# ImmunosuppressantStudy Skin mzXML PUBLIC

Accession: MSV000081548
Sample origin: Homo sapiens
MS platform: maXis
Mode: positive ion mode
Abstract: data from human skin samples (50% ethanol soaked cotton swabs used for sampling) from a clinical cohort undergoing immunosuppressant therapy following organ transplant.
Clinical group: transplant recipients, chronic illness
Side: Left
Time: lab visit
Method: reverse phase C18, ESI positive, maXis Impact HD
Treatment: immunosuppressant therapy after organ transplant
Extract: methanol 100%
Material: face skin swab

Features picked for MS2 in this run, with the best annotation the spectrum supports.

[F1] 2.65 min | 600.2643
- ++++ > 50 %: 249.1123 [C14H17O4+]
- +++ 15–50 %: 250.1168
- ++ 4–15 %: 399.1541 379.0667 373.1479 [C17H25O9+] 355.2073 [C26H27O+] 353.1891 221.1151 219.1017 [C13H15O3+] 199.0361 189.0904 [C12H13O2+] 187.0750 [C12H11O2+] 133.1017 111.0843
C28H42NO13+; most likely C28H38O13 as [M+NH4]+. No structure assigned. Likely class: Lignan glycosides. Confidence 1.00.
Chance of each structure for C28H38O13 [M+NH4]+: Lyoniresinol 9'-glucoside, COc1cc(C2c3c(cc(OC)c(O)c3OC)CC(CO)C2COC2OC(CO)C(O)C(O)C2O)cc(OC)c1O, p=30%; COc1cc(C2c3c(cc(OC)c(OC)c3O)CC(CO)C2COC2OC(CO)C(O)C(O)C2O)cc(OC)c1O, p=7%; COc1cc(C2c3c(cc(OC)c(OC)c3O)CC(COC3OC(CO)C(O)C(O)C3O)C2CO)cc(O)c1OC, p=7%; COc1cc(C2c3cc(OC)c(OC4OC(CO)C(O)C(O)C4O)c(OC)c3CC(CO)C2CO)cc(OC)c1O, p=7%; Lyoniresinol 9-glucoside, COc1cc(C2c3c(cc(OC)c(O)c3OC)CC(COC3OC(CO)C(O)C(O)C3O)C2CO)cc(OC)c1O, p=7%; none of these, p=42%

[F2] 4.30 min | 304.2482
- ++++ > 50 %: 199.1694 [C12H23O2+]
- +++ 15–50 %: 132.1012 [C6H14NO2+] 114.0900
- ++ 4–15 %: 304.2466 [C16H34NO4+ (precursor)] 200.1723 148.0714 147.0312 142.0776 137.0615 133.1077 119.0904 95.0866 [C7H11+] 94.0389 88.0754 [C4H10NO+]
C16H34NO4+; most likely C16H33NO4 as [M+H]+. No structure assigned. Likely class: Fatty Acyls. Confidence 0.91.
Chance of each structure for C16H33NO4 [M+H]+: 2-[bis(2-hydroxyethyl)amino]ethyl decanoate, CCCCCCCCCC(=O)OCCN(CCO)CCO, p=36%; none of these, p=64%

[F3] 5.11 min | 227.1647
- ++++ > 50 %: 153.1273 [C10H17O+ (loss of C3H6O2)] 97.0647 [C6H9O+] 93.0698 [C7H9+]
- +++ 15–50 %: 109.0648 [C7H9O+] 107.0855 [C8H11+] 91.0544 [C7H7+] 83.0490 [C5H7O+] 79.0542 [C6H7+]
- ++ 4–15 %: 151.1122 [C10H15O+ (loss of C3H8O2)] 149.1315 135.1177 [C10H15+ (loss of C3H8O3)] 133.1017 105.0704 [C8H9+] 77.0387 [C6H5+]
The ion is C13H23O3+. Confidence 1.00.

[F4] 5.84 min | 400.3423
- ++++ > 50 %: 281.2488 [C18H33O2+]
- +++ 15–50 %: 282.2520
- ++ 4–15 %: 287.2109 283.2547 262.0471 255.1047 184.0755 181.0029 142.9429 135.1167 [C10H15+] 109.1008 [C8H13+] 109.0223 93.0685 81.0726
The ion is C23H46NO4+. Confidence 0.98.

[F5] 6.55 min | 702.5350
- ++++ > 50 %: 283.2640 [C18H35O2+] 133.0860 89.0591 [C4H9O2+]
- +++ 15–50 %: 702.5324 [C35H76NO12+ (precursor)] 221.1410 [C13H19NO2+•] 183.2107 [C13H27+] 177.1127 [C8H17O4+] 175.0974 [C8H15O4+] 97.1012 [C7H13+] 87.0452
- ++ 4–15 %: 327.1964 [C21H27O3+] 284.2703 265.1643 [C12H25O6+] 134.0900
The ion is C35H76NO12+. Likely class: Organooxygen compounds. Confidence 0.94.

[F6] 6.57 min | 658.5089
- ++++ > 50 %: 283.2636 [C18H35O2+] 177.1121 [C8H17O4+] 133.0863
- +++ 15–50 %: 339.1945 284.2682 189.1120 [C9H17O4+] 89.0615
- ++ 4–15 %: 658.5072 [C33H72NO11+ (precursor)] 469.3054 221.1397 [C10H21O5+] 199.0954 [C10H15O4+] 183.2093 124.0783 87.0448 [C4H7O2+]
C33H72NO11+; most likely C33H68O11 as [M+NH4]+. No structure assigned. Likely class: Organooxygen compounds. Confidence 0.92.
Chance of each structure for C33H68O11 [M+NH4]+: C13-Alcohol-10-ethoxylate, CCCCCCCCCCCCCOCCOCCOCCOCCOCCOCCOCCOCCOCCOCCO, p=36%; CC(C)CCCCCCCCCCOCCOCCOCCOCCOCCOCCOCCOCCOCCOCCO, p=5%; CCCCCCCCCCCC(C)OCCOCCOCCOCCOCCOCCOCCOCCOCCOCCO, p=4%; none of these, p=55%

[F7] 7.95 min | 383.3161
- ++++ > 50 %: 95.0848 [C7H11+]
- +++ 15–50 %: 383.3156 [C23H43O4+ (precursor)] 155.1429 [C10H19O+] 81.0695 [C6H9+]
- ++ 4–15 %: 381.3044 223.1036 179.1803 [C13H23+] 137.1339 96.0902 93.0694 [C7H9+] 85.1014 [C6H13+]
- + ≤ 4 %: 127.1091 109.1004 91.0506
The ion is C23H43O4+. Confidence 0.99.

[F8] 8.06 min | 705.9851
- ++++ > 50 %: 177.1124 133.0863
- +++ 15–50 %: 421.2401 377.2155 333.1891 221.1394 188.1030 [C7H14N3O3+] 166.0910 144.0772 [C5H10N3O2+] 89.0597 [C4H9O2+]
- ++ 4–15 %: 657.3675 283.1741 210.1147 87.0436 [C4H7O2+]
Best formula C18H21BrF3N5O14 as [M+K]+; not identified further.

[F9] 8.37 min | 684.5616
- ++++ > 50 %: 177.1126 133.0868
- +++ 15–50 %: 684.5597 [C36H78NO10+ (precursor)] 667.5325 [C36H75O10+ (loss of NH3)] 415.2520 [C18H39O10+] 385.3671 341.3422 [C22H45O2+] 253.2858 221.1390 171.1384 [C10H19O2+] 89.0590
- ++ 4–15 %: 668.5374 297.3165 [C20H41O+] 111.1173 [C8H15+]
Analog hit: Polidocanol | CCCCCCCCCCCCOCCOCCOCCOCCOCCOCCOCCOCCOCCO | [M+NH4]+ | delta +84.0939 | +C6H12. Formula C36H74O10, [M+NH4]+. The link is tentative.

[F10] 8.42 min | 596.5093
- ++++ > 50 %: 177.1137 133.0862
- +++ 15–50 %: 580.4885 579.4809 [C32H67O8+ (loss of NH3)] 327.2025 [C14H31O8+] 111.1178 [C8H15+] 89.0595
- ++ 4–15 %: 283.1751 [C12H27O7+] 253.2897 [C18H37+] 239.1488 [C10H23O6+] 195.1253 134.0916 97.1017 [C7H13+] 85.1017 [C6H13+]
C32H70NO8+; most likely C32H66O8 as [M+NH4]+. No structure assigned. Confidence 0.95.
Chance of each structure for C32H66O8 [M+NH4]+: CCCCCCCCCCCCCCCCCCOCCOCCOCCOCCOCCOCCOCCO, p=52%; none of these, p=48%

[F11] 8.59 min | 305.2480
- ++++ > 50 %: 123.0442 [C7H7O2+]
- +++ 15–50 %: 289.1363 124.0475 105.0329 [C7H5O+] 79.0523
- ++ 4–15 %: 220.9760 213.0119 172.0944 169.0488 106.0362 91.0561 80.0556 77.0367
C20H33O2+; most likely C20H32O2 as [M+H]+. No structure assigned. Confidence 0.92.
Chance of each structure for C20H32O2 [M+H]+: tridecyl benzoate, CCCCCCCCCCCCCOC(=O)c1ccccc1, p=39%; 11-methyldodecyl benzoate, CC(C)CCCCCCCCCCOC(=O)c1ccccc1, p=11%; none of these, p=50%

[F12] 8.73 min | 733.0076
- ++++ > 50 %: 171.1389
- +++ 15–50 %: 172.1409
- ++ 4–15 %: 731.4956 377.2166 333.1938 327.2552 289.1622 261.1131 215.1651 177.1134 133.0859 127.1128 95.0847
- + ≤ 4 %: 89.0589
Unassigned.

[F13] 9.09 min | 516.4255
- ++++ > 50 %: 355.2843 [C21H39O4+] 327.2530 [C19H35O4+]
- +++ 15–50 %: 356.2869 155.1431 [C10H19O+] 127.1121 [C8H15O+]
- ++ 4–15 %: 328.2557 109.1011 [C8H13+]
- + ≤ 4 %: 357.2901 329.2566 229.1813 201.1486 137.1327 128.1147 95.0850
C29H58NO6+; most likely C29H54O6 as [M+NH4]+. No structure assigned. Likely class: Glycerolipids. Confidence 1.00.

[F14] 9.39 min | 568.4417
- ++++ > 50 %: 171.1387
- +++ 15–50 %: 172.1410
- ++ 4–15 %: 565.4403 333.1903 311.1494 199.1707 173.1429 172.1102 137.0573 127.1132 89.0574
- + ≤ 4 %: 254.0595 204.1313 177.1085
No annotation.

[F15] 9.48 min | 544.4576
- ++++ > 50 %: 355.2849 [C21H39O4+]
- +++ 15–50 %: 383.3152 [C23H43O4+] 356.2896 155.1435 [C10H19O+]
- ++ 4–15 %: 384.3209 357.2907 137.1327 [C10H17+] 127.1114 [C8H15O+] 109.1011 [C8H13+] 95.0854 [C7H11+]
- + ≤ 4 %: 385.3236 283.2594 171.1364 156.1472
C31H62NO6+; most likely C31H58O6 as [M+NH4]+. No structure assigned. Likely class: Glycerolipids. Confidence 0.99.

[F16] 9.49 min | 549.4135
- ++++ > 50 %: 549.4124 [C31H58NaO6+ (precursor)] 355.2849 [C21H39O4+]
- +++ 15–50 %: 405.2977 [C23H42NaO4+] 383.3161 [C23H43O4+] 377.2664 [C21H38NaO4+] 155.1438 [C10H19O+]
- ++ 4–15 %: 384.3178 378.2693 356.2884 127.1120 [C8H15O+] 95.0856 [C7H11+]
- + ≤ 4 %: 406.3028 357.2902 137.1326 [C10H17+]
C31H58NaO6+; most likely C31H58O6 as [M+Na]+. No structure assigned. Likely class: Glycerolipids. Confidence 0.99.

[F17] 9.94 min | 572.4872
- ++++ > 50 %: 383.3160 [C23H43O4+]
- +++ 15–50 %: 570.7231 570.3921 570.0568 384.3190 155.1432 [C10H19O+]
- ++ 4–15 %: 385.3163 137.1341 95.0843
- + ≤ 4 %: 411.3488 327.2547 156.1442 85.1001 81.0702
triacylglycerol; TG 30:0; C33H62O6; [M+NH4]+.
